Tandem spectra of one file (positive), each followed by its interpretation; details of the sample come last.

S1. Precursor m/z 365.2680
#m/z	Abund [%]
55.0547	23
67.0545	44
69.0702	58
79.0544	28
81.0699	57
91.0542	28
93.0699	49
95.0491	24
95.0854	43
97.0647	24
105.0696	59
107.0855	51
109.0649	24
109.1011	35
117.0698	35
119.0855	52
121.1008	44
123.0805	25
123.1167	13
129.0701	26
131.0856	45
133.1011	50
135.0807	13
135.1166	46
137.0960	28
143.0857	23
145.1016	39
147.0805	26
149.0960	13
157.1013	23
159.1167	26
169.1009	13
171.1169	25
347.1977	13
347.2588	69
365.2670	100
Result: The ion is C22H37O4+. (p = 1.00). tR 269 s.

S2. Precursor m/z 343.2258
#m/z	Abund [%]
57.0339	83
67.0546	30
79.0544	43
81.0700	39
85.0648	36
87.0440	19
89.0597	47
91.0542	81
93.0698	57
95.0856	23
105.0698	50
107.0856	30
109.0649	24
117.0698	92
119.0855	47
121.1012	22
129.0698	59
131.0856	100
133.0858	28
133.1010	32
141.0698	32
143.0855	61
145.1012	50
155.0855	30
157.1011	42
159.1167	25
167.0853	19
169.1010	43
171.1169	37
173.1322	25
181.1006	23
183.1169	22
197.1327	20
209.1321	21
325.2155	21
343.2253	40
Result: The ion is C22H31O3+. (p = 1.00). tR 269 s.

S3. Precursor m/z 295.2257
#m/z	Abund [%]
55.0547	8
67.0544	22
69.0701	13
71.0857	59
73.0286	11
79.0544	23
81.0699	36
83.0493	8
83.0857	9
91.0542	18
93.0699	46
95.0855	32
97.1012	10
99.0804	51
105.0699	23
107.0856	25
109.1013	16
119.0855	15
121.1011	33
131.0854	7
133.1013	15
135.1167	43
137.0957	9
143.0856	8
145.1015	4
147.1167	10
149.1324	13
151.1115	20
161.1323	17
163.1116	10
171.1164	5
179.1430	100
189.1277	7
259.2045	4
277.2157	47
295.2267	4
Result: The precursor loses H2O (water) to 277.2157. C18H30O3, seen as [M+H]+: FA 18:3;O. Only the carbons, unsaturation and extra oxygens of the chain are known. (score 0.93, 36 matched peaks). tR 270 s.

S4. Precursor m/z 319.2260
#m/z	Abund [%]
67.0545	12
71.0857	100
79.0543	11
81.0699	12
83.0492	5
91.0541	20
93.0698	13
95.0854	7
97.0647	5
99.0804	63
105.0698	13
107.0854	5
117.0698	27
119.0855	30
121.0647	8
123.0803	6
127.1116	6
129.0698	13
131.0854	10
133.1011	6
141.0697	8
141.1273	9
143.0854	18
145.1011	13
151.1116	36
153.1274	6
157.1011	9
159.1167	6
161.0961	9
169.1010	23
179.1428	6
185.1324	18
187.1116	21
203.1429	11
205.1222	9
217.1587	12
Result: Assigned ions: 151.1116 C10H15O+, 119.0855 C9H11+, 99.0804 C6H11O+, 71.0857 C5H11+. The ion is C20H31O3+. (p = 1.00). tR 271 s.

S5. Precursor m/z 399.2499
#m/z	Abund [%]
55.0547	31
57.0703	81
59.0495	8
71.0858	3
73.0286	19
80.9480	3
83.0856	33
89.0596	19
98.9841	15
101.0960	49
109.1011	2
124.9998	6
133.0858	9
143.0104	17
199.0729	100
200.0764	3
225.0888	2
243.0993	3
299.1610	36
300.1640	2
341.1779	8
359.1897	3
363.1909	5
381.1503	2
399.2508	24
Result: [M+H]+ of C18H39O7P: Tri(butoxyethyl)phosphate, CCCCOCCOP(=O)(OCCOCCCC)OCCOCCCC. (p = 0.96). tR 272 s.
Structure candidates for C18H39O7P [M+H]+, most likely first: Tri(butoxyethyl)phosphate, CCCCOCCOP(=O)(OCCOCCCC)OCCOCCCC, p=96% | something else, p=4%

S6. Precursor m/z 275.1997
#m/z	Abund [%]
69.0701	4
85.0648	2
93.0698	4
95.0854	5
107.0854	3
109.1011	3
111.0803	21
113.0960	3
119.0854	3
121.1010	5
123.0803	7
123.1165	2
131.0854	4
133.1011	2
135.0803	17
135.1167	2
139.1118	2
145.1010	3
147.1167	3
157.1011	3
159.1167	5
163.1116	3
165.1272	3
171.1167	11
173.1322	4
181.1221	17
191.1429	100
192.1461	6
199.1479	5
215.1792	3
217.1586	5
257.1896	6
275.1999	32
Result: The ion is C18H27O2+. (p = 1.00). tR 274 s.

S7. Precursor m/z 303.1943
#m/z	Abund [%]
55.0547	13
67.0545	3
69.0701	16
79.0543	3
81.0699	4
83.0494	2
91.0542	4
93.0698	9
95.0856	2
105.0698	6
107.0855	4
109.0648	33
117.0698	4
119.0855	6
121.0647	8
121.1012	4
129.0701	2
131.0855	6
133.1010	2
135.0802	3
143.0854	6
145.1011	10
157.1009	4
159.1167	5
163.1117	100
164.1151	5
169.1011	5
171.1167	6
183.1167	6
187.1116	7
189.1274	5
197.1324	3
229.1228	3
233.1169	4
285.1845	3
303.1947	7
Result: The ion is C19H27O3+. (p = 1.00). tR 277 s.

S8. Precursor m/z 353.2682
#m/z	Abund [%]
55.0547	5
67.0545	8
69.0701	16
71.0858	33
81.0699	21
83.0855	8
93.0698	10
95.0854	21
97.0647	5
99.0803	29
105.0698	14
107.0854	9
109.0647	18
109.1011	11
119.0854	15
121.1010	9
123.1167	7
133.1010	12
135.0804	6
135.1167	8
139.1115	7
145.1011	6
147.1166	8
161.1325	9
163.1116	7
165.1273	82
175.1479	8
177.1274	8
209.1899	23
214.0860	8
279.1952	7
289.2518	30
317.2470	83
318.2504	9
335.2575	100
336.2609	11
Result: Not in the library, but it fragments like FA 18:2;O offset by +56.0262 = +C3H4O. (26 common, 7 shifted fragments) That gives C21H36O4 ([M+H]+). The formula is firmer than the structure. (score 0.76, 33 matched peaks). tR 277 s.

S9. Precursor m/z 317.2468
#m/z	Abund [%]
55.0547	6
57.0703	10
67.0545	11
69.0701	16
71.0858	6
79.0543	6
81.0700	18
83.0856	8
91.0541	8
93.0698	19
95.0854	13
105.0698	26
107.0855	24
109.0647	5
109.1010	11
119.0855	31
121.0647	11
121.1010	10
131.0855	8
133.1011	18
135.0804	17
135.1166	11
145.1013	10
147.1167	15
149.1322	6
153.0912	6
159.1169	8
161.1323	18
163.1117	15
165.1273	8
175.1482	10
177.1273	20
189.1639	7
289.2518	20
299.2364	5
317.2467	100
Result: The ion is C21H33O2+. (p = 0.99) Possibly an in-source product of S8. tR 278 s.

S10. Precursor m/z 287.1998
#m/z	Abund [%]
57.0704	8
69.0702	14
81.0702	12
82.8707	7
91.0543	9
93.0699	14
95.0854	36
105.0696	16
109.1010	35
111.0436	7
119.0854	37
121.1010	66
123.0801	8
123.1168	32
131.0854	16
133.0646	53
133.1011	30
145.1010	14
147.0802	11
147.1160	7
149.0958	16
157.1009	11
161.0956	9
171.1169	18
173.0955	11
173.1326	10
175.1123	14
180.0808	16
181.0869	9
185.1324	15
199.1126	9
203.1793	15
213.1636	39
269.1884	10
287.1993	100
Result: The ion is C19H27O2+. (p = 1.00). tR 278 s.

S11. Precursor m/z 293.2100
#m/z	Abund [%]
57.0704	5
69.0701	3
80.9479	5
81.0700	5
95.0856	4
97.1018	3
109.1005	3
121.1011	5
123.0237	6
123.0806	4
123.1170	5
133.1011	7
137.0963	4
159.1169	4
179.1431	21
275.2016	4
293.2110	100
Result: Peaks explained: 179.1431 C12H19O+, 133.1011 C10H13+, 123.1170 C9H15+, 121.1011 C9H13+, 81.0700 C6H9+, 57.0704 C4H9+. The ion is C18H29O3+. (p = 0.99). tR 280 s.

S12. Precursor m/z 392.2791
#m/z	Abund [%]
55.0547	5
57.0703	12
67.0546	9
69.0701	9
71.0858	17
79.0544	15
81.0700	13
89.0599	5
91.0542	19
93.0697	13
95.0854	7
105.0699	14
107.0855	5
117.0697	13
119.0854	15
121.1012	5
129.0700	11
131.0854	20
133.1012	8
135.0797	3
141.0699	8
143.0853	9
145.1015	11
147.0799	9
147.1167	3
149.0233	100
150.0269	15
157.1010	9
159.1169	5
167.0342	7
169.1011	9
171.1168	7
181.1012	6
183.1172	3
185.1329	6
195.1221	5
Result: Fragments: 149.0233 C8H5O3+, 131.0854 C10H11+. The ion is C23H38NO4+. (p = 0.98). tR 281 s.

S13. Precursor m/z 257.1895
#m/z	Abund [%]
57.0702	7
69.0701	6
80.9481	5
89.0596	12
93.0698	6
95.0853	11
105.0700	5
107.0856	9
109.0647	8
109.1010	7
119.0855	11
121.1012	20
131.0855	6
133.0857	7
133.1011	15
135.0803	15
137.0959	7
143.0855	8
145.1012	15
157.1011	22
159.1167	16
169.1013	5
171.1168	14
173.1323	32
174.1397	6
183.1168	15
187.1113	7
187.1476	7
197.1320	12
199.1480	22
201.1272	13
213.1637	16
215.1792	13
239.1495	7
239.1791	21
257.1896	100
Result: Fragments: 239.1791 C18H23+, 199.1480 C15H19+, 173.1323 C13H17+, 157.1011 C12H13+. The ion is C18H25O+. (p = 1.00). tR 282 s.

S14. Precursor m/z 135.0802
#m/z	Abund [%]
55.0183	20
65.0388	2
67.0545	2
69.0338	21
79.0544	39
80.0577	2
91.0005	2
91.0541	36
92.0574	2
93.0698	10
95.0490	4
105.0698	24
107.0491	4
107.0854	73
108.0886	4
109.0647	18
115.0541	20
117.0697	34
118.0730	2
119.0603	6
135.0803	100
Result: The ion is C9H11O+. (p = 1.00). tR 285 s.

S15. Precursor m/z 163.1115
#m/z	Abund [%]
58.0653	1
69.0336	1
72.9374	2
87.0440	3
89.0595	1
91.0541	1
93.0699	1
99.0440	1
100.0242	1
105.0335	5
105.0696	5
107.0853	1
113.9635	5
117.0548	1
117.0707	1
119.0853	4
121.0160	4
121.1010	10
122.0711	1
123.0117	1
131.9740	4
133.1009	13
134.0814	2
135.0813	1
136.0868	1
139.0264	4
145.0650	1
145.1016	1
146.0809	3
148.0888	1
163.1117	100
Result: The ion is C11H15O+. (p = 0.99). tR 285 s.

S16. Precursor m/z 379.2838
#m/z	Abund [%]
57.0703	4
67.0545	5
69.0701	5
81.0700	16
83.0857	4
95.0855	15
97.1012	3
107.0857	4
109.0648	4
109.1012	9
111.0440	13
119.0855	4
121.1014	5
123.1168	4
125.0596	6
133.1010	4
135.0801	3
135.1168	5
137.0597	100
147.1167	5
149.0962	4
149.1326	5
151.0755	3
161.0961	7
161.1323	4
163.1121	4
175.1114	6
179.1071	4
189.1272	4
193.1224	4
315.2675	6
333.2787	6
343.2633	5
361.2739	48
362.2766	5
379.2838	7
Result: Fragment formulas: 361.2739 C23H37O3+, 137.0597 C8H9O2+, 81.0700 C6H9+. The ion is C23H39O4+. (p = 1.00). tR 288 s.

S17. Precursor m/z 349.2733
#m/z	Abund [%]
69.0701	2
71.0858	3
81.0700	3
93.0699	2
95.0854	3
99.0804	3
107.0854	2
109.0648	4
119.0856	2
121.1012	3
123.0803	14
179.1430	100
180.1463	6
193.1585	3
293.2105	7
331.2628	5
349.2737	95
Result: Main product ions: 331.2628 C22H35O2+, 293.2105 C18H29O3+, 179.1430 C12H19O+, 123.0803 C8H11O+. Ion C22H37O3+, likely [M+H]+ of C22H36O3; structure open. (p = 0.93). tR 288 s.
Structure candidates for C22H36O3 [M+H]+, most likely first: 12,15-Epoxy-13,14-dimethyleicosa-10,12,14-trienoic acid, CCCCCc1oc(C=CCCCCCCCCC(=O)O)c(C)c1C, p=50% | 10-(4-octylfuran-3-yl)dec-8-enoic acid, CCCCCCCCc1cocc1CC=CCCCCCCC(=O)O, p=4% | something else, p=46%

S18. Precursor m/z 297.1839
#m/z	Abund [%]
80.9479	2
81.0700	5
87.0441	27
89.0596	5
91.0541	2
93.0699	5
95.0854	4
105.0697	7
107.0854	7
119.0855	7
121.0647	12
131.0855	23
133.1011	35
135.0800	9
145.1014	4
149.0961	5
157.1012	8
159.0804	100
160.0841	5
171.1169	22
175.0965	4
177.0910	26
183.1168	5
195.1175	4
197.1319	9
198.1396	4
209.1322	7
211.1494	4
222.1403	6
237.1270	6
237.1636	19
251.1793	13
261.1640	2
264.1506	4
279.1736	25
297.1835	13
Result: Ion C20H25O2+, likely [M+H]+ of C20H24O2; structure open. (p = 0.77). tR 291 s.

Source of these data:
Source given for the study: environmental samples
MS platform: Q Exactive
Preparation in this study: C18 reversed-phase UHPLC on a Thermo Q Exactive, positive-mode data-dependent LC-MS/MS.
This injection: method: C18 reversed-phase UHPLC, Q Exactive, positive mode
Project: EMP 500 Metabolomics
